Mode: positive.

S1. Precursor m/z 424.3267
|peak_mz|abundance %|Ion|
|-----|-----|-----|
|81.070|15|C6H9+|
|89.060|23|C4H9O2+|
|95.086|9|C7H11+|
|97.065|12|C6H9O+|
|97.101|8|C7H13+|
|99.081|35|C6H11O+|
|101.096|10|C6H13O+|
|107.085|6|C8H11+|
|109.101|7|C8H13+|
|115.075|48|C6H11O2+|
|117.091|19|C6H13O2+|
|121.101|7|C9H13+|
|125.096|8|C8H13O+|
|133.086|12|C6H13O3+|
|136.062|5||
|143.107|7|C8H15O2+|
|145.102|6|C11H13+|
|157.122|100|C9H17O2+|
|175.133|9|C9H19O3+|
|215.163|7|C12H23O3+|
|283.227|19||
|407.291|8||
Annotation?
Ion C21H46NO7+, likely [M+NH4]+ of C21H42O7; structure open. Class: Organooxygen compounds. Eluted at 559 s.
Ranked candidates for C21H42O7 [M+NH4]+: 0.41 C=CCOCC(C)OCC(C)OCC(C)OCC(C)OCC(C)OCC(C)O; 0.59 other

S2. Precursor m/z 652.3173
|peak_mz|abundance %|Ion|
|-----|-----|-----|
|83.049|61|C5H7O+|
|87.044|33|C4H7O2+|
|93.070|3||
|101.060|15|C5H9O2+|
|105.055|4|C4H9O3+|
|107.086|2||
|133.102|2||
|155.070|100|C8H11O3+|
|169.086|22|C9H13O3+|
|173.081|19|C8H13O4+|
|187.097|6|C9H15O4+|
|191.092|6|C8H15O5+|
|241.107|8|C12H17O5+|
|255.122|5|C13H19O5+|
|259.118|20|C12H19O6+|
|273.133|6|C13H21O6+|
|277.130|4||
|291.144|3||
|345.156|10|C16H25O8+|
|359.169|6|C17H27O8+|
|363.167|3||
|377.184|3||
Identity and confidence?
Ion C29H50NO15+, likely [M+NH4]+ of C29H46O15; structure open. Class: Carboxylic acids and derivatives. Eluted at 562 s.

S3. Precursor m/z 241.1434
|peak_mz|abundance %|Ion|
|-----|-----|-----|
|83.086|7|C6H11+|
|93.070|9|C7H9+|
|95.086|8|C7H11+|
|107.086|10|C8H11+|
|109.065|6|C7H9O+|
|109.101|6|C8H13+|
|121.101|75|C9H13+|
|123.117|10|C9H15+|
|125.060|5|C7H9O2+|
|139.112|9|C9H15O+|
|149.096|100|C10H13O+ loss of C3H8O3|
|153.055|22|C8H9O3+ loss of C5H12O|
|163.148|5|C12H19+ loss of CH2O4|
|165.128|6|C11H17O+ loss of C2H4O3|
|167.107|15|C10H15O2+ loss of C3H6O2|
|177.091|21|C11H13O2+ loss of C2H8O2|
|181.122|13|C11H17O2+ loss of C2H4O2|
|191.107|5|C12H15O2+ loss of CH6O2|
|209.060|6||
|209.081|6||
|209.117|30|C12H17O3+ loss of CH4O|
|223.169|16||
Which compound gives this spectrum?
Ion formula C13H21O4+; adduct and structure open. Eluted at 564 s.

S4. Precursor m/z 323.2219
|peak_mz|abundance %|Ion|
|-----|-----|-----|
|81.070|40|C6H9+|
|91.054|38|C7H7+|
|93.070|40|C7H9+|
|95.086|46|C7H11+|
|105.070|43|C8H9+|
|107.086|41|C8H11+|
|109.101|34|C8H13+|
|119.086|54|C9H11+|
|121.101|61|C9H13+|
|131.086|33|C10H11+|
|133.101|100|C10H13+|
|135.117|46|C10H15+|
|145.101|40|C11H13+|
|147.117|71|C11H15+|
|157.101|26|C12H13+|
|159.117|27|C12H15+|
|171.117|37|C13H15+|
|213.164|79|C16H21+|
|231.175|76|C16H23O+ loss of C3H8O3|
|287.201|29|C19H27O2+ loss of 2 H2O|
|305.211|24|C19H29O3+ loss of H2O|
|323.221|47|precursor|
Annotation?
Ion formula C19H31O4+; adduct and structure open. Eluted at 566 s.

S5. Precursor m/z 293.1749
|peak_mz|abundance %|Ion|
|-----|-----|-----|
|85.065|10|C5H9O+|
|95.086|9|C7H11+|
|105.033|8|C7H5O+|
|107.086|11|C8H11+|
|109.101|10|C8H13+|
|119.086|9|C9H11+|
|121.101|9|C9H13+|
|123.080|8|C8H11O+|
|133.101|8|C10H13+|
|135.080|8|C9H11O+|
|149.096|8|C10H13O+|
|159.117|8|C12H15+|
|177.091|10|C11H13O2+|
|215.109|9||
|219.138|100|C14H19O2+ loss of C3H6O2|
|233.154|11|C15H21O2+ loss of C2H4O2|
|247.169|9|C16H23O2+ loss of CH2O2|
|261.149|8|C16H21O3+ loss of CH4O|
|275.070|88||
|275.165|14|C17H23O3+ loss of H2O|
|275.201|15||
|293.176|15|precursor|
What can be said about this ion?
Ion formula C17H25O4+; adduct and structure open. Eluted at 567 s.

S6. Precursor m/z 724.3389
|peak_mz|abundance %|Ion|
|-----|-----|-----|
|81.070|3||
|83.049|3||
|85.065|2||
|87.044|21|C4H7O2+|
|89.060|2||
|93.070|3||
|99.044|2||
|107.086|3||
|109.065|2||
|121.101|2||
|135.081|2||
|149.097|2||
|155.070|100|C8H11O3+|
|173.081|13|C8H13O4+|
|191.091|7|C8H15O5+|
|241.106|11|C12H17O5+|
|259.118|21|C12H19O6+|
|277.128|4||
|327.144|2||
|345.155|14|C16H25O8+|
|363.165|5|C16H27O9+|
|431.191|4||
Annotation?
Ion C32H54NO17+, likely [M+NH4]+ of C32H50O17; structure open. Class: Carboxylic acids and derivatives. Eluted at 568 s.
Ranked candidates for C32H50O17 [M+NH4]+: 0.24 CC(O)CC(=O)OC(C)CC(=O)OC(C)CC(=O)OC(C)CC(=O)OC(C)CC(=O)OC(C)CC(=O)OC(C)CC(=O)OC(C)CC(=O)O (in silico); 0.76 other

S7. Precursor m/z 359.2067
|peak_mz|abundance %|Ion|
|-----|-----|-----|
|81.070|11|C6H9+|
|93.070|11|C7H9+|
|95.086|16|C7H11+|
|105.070|10|C8H9+|
|107.086|14|C8H11+|
|109.065|8|C7H9O+|
|109.101|11|C8H13+|
|119.086|9|C9H11+|
|121.101|9|C9H13+|
|129.018|99|C5H5O4+|
|133.101|10|C10H13+|
|139.003|55||
|145.101|9|C11H13+|
|149.097|7|C10H13O+|
|157.013|100|C6H5O5+|
|157.101|7|C12H13+|
|161.096|8|C11H13O+|
|183.065|8|C9H11O4+|
|185.081|41|C9H13O4+|
|211.060|7||
|213.075|12|C10H13O5+|
|341.203|21||
Best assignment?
Ion C18H31O7+, likely [M+H]+ of C18H30O7; structure open. Class: Carboxylic acids and derivatives. Eluted at 570 s.

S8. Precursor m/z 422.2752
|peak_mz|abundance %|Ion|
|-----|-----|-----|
|81.070|27|C6H9+|
|93.070|17|C7H9+|
|95.049|17|C6H7O+|
|95.085|21|C7H11+|
|105.070|17|C8H9+|
|107.085|23|C8H11+|
|109.101|26|C8H13+|
|119.086|23|C9H11+|
|120.056|48||
|121.101|19|C9H13+|
|129.018|100|C5H5O4+|
|133.101|22|C10H13+|
|149.096|17|C10H13O+|
|157.101|23|C12H13+|
|175.112|17|C12H15O+|
|183.175|20|C12H23O+|
|185.081|88|C9H13O4+|
|259.154|26|C13H23O5+|
|341.203|16||
|359.210|23||
|377.264|66||
|387.217|22||
Annotation?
Ion C20H40NO8+, likely [M+NH4]+ of C20H36O8; structure open. Eluted at 570 s.

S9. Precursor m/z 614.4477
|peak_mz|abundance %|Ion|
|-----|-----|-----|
|79.055|3||
|87.044|3||
|87.081|3||
|93.070|3||
|95.049|3||
|95.086|5|C7H11+|
|97.065|26|C6H9O+|
|99.044|3||
|99.081|4||
|107.049|3||
|107.086|4||
|109.065|3||
|109.102|3||
|115.075|100|C6H11O2+|
|117.091|28|C6H13O2+|
|121.102|3||
|133.101|3||
|134.097|3||
|135.081|3||
|147.117|3||
|175.133|12|C9H19O3+|
|233.174|5|C12H25O4+|
What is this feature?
Ion C30H64NO11+, likely [M+NH4]+ of C30H60O11; structure open. Class: Organooxygen compounds. Eluted at 571 s.
Ranked candidates for C30H60O11 [M+NH4]+: 0.14 CC(O)COC(C)COC(C)COC(C)COC(C)COC(C)COC(C)COC(C)COC(C)COCC1CO1 (in silico); 0.03 CC(CO)OCC(C)OCC(C)OCC(C)OCC(C)OCC(C)OCC(C)OCC(C)OCC(C)OCC1CO1 (in silico); 0.83 other

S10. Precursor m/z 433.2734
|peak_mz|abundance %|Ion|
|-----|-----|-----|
|81.070|7|C6H9+|
|85.101|60|C6H13+|
|93.070|5|C7H9+|
|95.086|5|C7H11+|
|105.070|5|C8H9+|
|107.086|7|C8H11+|
|109.101|7|C8H13+|
|119.086|6|C9H11+|
|121.101|7|C9H13+|
|123.081|5|C8H11O+|
|125.096|5|C8H13O+|
|127.148|10|C9H19+|
|132.048|8|C5H10NOS+|
|149.075|10|C5H13N2OS+|
|149.096|5|C10H13O+|
|159.117|5|C12H15+|
|187.112|10|C13H15O+|
|226.180|100|C13H24NO2+|
|261.128|14|C11H21N2O3S+|
|303.210|67|C15H31N2O2S+|
|415.263|54|C21H39N2O4S+ loss of H2O|
|433.268|9||
Best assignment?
Ion C21H41N2O5S+, likely [M+H]+ of C21H40N2O5S; structure open. Eluted at 572 s.

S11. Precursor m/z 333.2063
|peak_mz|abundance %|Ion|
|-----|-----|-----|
|81.070|15|C6H9+|
|93.070|13|C7H9+|
|95.086|15|C7H11+|
|105.034|100|C7H5O+|
|107.086|19|C8H11+|
|109.065|13|C7H9O+|
|119.086|18|C9H11+|
|121.101|15|C9H13+|
|133.101|17|C10H13+|
|145.101|15|C11H13+|
|149.096|38|C10H13O+|
|157.101|13|C12H13+|
|171.117|13|C13H15+|
|173.133|18|C13H17+|
|197.133|13|C15H17+|
|215.144|12||
|255.174|12|C18H23O+ loss of C2H6O3|
|287.202|15||
|297.186|13||
|314.984|53||
|315.197|34|C20H27O3+ loss of H2O|
|333.206|43|precursor|
Identity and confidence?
Ion formula C20H29O4+; adduct and structure open. Eluted at 572 s.

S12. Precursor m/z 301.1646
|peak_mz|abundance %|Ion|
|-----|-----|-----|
|93.070|3||
|105.070|2||
|107.085|14|C8H11+|
|113.060|5|C6H9O2+|
|121.101|42|C9H13+|
|131.085|5|C10H11+|
|133.101|2||
|135.080|12|C9H11O+|
|149.096|100|C10H13O+|
|153.055|2||
|159.081|2||
|163.075|13|C10H11O2+|
|167.107|2||
|177.091|84||
|181.122|19|C11H17O2+|
|191.107|17|C12H15O2+|
|195.101|4||
|209.117|64|C12H17O3+ loss of C3H8O3|
|237.112|31|C13H17O4+ loss of C2H8O2|
|241.143|18|C13H21O4+ loss of C2H4O2|
|269.138|12|C14H21O5+ loss of CH4O|
|283.169|2||
Identity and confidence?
Ion C15H25O6+, likely [M+H]+ of C15H24O6; structure open. Eluted at 573 s.

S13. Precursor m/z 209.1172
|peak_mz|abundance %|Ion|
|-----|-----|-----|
|81.070|5|C6H9+|
|83.086|7|C6H11+|
|93.070|12|C7H9+|
|95.086|16|C7H11+|
|99.044|5|C5H7O2+|
|107.086|17|C8H11+|
|109.101|10|C8H13+|
|111.080|6|C7H11O+ loss of C5H6O2|
|121.101|46|C9H13+ loss of C3H4O3|
|125.096|15|C8H13O+ loss of C4H4O2|
|131.086|9|C10H11+ loss of C2H6O3|
|133.101|6|C10H13+ loss of C2H4O3|
|135.081|12|C9H11O+ loss of C3H6O2|
|135.117|15|C10H15+ loss of C2H2O3|
|149.096|100|C10H13O+ loss of C2H4O2|
|149.132|8||
|153.091|8|C9H13O2+ loss of C3H4O|
|153.127|22|C10H17O+ loss of C2O2|
|177.091|63|C11H13O2+ loss of CH4O|
|191.107|10|C12H15O2+ loss of H2O|
|191.143|7||
|209.117|16|precursor|
Annotation?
Ion formula C12H17O3+; adduct and structure open. Eluted at 573 s.

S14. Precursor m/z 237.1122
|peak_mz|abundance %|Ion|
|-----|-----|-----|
|93.070|22|C7H9+|
|95.086|21|C7H11+|
|105.070|20|C8H9+|
|107.086|25|C8H11+|
|119.086|22|C9H11+|
|121.101|48|C9H13+|
|131.086|41|C10H11+|
|133.101|38|C10H13+|
|135.117|18|C10H15+|
|149.096|65|C10H13O+ loss of C3H4O3|
|149.133|21|C11H17+ loss of C2O4|
|159.117|64|C12H15+ loss of CH2O4|
|161.132|21||
|173.133|64||
|177.091|100|C11H13O2+ loss of C2H4O2|
|177.127|47||
|179.143|44||
|191.143|20||
|201.164|20||
|205.122|67||
|219.138|49||
|219.174|28||
Annotation?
Ion formula C13H17O4+; adduct and structure open. Possibly an in-source product of S12. Eluted at 574 s.

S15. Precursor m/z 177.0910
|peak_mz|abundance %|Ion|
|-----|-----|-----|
|79.054|7|C6H7+ loss of C5H6O2|
|81.070|5|C6H9+ loss of C5H4O2|
|91.054|11|C7H7+ loss of C4H6O2|
|93.070|19|C7H9+ loss of C4H4O2|
|95.049|5|C6H7O+ loss of C5H6O|
|95.086|6|C7H11+ loss of C4H2O2|
|103.039|10||
|105.070|15|C8H9+ loss of C3H4O2|
|107.086|19|C8H11+ loss of C3H2O2|
|117.070|9|C9H9+ loss of C2H4O2|
|119.086|8|C9H11+ loss of C2H2O2|
|121.065|10|C8H9O+ loss of C3H4O|
|121.101|36|C9H13+ loss of C2O2|
|131.086|28|C10H11+ loss of CH2O2|
|133.101|7|C10H13+ loss of CO2|
|135.081|16|C9H11O+ loss of C2H2O|
|135.117|9||
|149.024|44||
|149.096|100|C10H13O+ loss of CO|
|159.080|19|C11H11O+ loss of H2O|
|159.117|19||
|177.091|86|precursor|
Best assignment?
Ion formula C11H13O2+; adduct and structure open. Possibly an in-source product of S12. Eluted at 574 s.

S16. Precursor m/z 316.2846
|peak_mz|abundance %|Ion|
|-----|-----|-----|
|81.070|29|C6H9+|
|83.086|22|C6H11+|
|85.101|16|C6H13+|
|88.076|48||
|93.070|9|C7H9+|
|95.086|33|C7H11+|
|97.101|21|C7H13+|
|106.086|100||
|107.086|10|C8H11+|
|109.101|20|C8H13+|
|111.117|9|C8H15+|
|119.086|10|C9H11+|
|121.101|10|C9H13+|
|123.117|14|C9H15+|
|133.101|14|C10H13+|
|135.117|9|C10H15+|
|137.060|10||
|147.117|10|C11H15+|
|161.132|9|C12H17+|
|245.227|18|C18H29+ loss of H9NO3|
|263.237|18|C18H31O+ loss of 2 H2O + NH3|
|299.257|8||
Identity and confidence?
Ion formula C18H38NO3+; adduct and structure open. Eluted at 576 s.

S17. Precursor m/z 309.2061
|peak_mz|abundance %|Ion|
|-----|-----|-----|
|75.044|43|C3H7O2+|
|81.070|41|C6H9+|
|93.070|29|C7H9+|
|95.086|50|C7H11+|
|107.086|42|C8H11+|
|109.065|34|C7H9O+|
|109.101|38|C8H13+|
|119.086|32|C9H11+|
|121.101|36|C9H13+|
|133.101|39|C10H13+|
|151.112|35|C10H15O+|
|179.107|42|C11H15O2+|
|189.127|48|C13H17O+|
|203.143|34|C14H19O+|
|207.101|48|C12H15O3+|
|231.138|100|C15H19O2+ loss of C3H10O2|
|245.153|29|C16H21O2+ loss of C2H8O2|
|249.149|39|C15H21O3+ loss of C3H8O|
|273.185|43|C18H25O2+ loss of 2 H2O|
|291.160|52||
|291.196|81|C18H27O3+ loss of H2O|
|309.205|36|precursor|
What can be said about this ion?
Ion formula C18H29O4+; adduct and structure open. Eluted at 577 s.

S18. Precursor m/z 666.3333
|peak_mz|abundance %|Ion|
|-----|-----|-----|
|81.070|4|C6H9+|
|83.049|100|C5H7O+|
|87.044|31|C4H7O2+|
|95.086|4|C7H11+|
|97.065|5|C6H9O+|
|99.044|5|C5H7O2+|
|101.060|30|C5H9O2+|
|105.055|6|C4H9O3+|
|107.086|4|C8H11+|
|109.065|5|C7H9O+|
|145.102|4|C11H13+|
|155.070|73|C8H11O3+|
|169.086|38|C9H13O3+|
|173.081|16|C8H13O4+|
|183.102|5|C10H15O3+|
|187.097|9|C9H15O4+|
|191.092|5|C8H15O5+|
|241.108|5|C12H17O5+|
|255.123|7|C13H19O5+|
|259.117|12|C12H19O6+|
|273.133|10|C13H21O6+|
|359.172|6||
Annotation?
Ion C30H52NO15+, likely [M+NH4]+ of C30H48O15; structure open. Class: Carboxylic acids and derivatives. Eluted at 578 s.

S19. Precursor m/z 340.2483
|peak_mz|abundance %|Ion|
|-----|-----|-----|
|93.070|6|C7H9+|
|95.086|88|C7H11+|
|107.086|6|C8H11+|
|109.101|8|C8H13+|
|113.096|100|C7H13O+|
|117.070|6|C9H9+|
|119.086|6|C9H11+|
|121.101|7|C9H13+|
|123.081|7|C8H11O+|
|133.101|7|C10H13+|
|141.091|36|C8H13O2+|
|159.102|33|C8H15O3+|
|165.128|14|C11H17O+|
|181.122|6|C11H17O2+|
|231.118|8||
|259.206|6|C18H27O+ loss of CH7NO3|
|277.185|6||
|277.217|6|C18H29O2+ loss of CH5NO2|
|287.201|25|C19H27O2+ loss of 2 H2O + NH3|
|305.211|23|C19H29O3+ loss of H2O + NH3|
|323.185|7||
|323.222|11|C19H31O4+ loss of NH3|
What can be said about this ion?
Ion C19H34NO4+, likely [M+NH4]+ of C19H30O4; structure open. Eluted at 578 s.

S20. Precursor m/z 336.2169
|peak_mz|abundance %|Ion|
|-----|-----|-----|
|81.070|13|C6H9+|
|95.086|5|C7H11+|
|105.034|5|C7H5O+|
|109.101|5|C8H13+|
|119.049|7|C8H7O+|
|121.101|5|C9H13+|
|123.117|7|C9H15+|
|136.076|100|C8H10NO+|
|137.060|17|C8H9O2+|
|147.044|6|C9H7O2+|
|179.070|46|C10H11O3+|
|196.097|63|C10H14NO3+|
|245.154|5|C16H21O2+ loss of C3H9NO2|
|259.206|5|C18H27O+ loss of CH3NO3|
|273.185|13|C18H25O2+ loss of CH5NO2|
|276.196|6|C17H26NO2+ loss of C2H4O2|
|283.170|7|C19H23O2+ loss of 2 H2O + NH3|
|290.064|11||
|301.180|13|C19H25O3+ loss of H2O + NH3|
|301.217|9||
|319.191|16|C19H27O4+ loss of NH3|
|319.228|14||
Annotation?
Ion formula C19H30NO4+; adduct and structure open. Class: Carboxylic acids and derivatives. Eluted at 579 s.

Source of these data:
Source given for the study: environmental samples
Mass spectrometer: Q Exactive
Study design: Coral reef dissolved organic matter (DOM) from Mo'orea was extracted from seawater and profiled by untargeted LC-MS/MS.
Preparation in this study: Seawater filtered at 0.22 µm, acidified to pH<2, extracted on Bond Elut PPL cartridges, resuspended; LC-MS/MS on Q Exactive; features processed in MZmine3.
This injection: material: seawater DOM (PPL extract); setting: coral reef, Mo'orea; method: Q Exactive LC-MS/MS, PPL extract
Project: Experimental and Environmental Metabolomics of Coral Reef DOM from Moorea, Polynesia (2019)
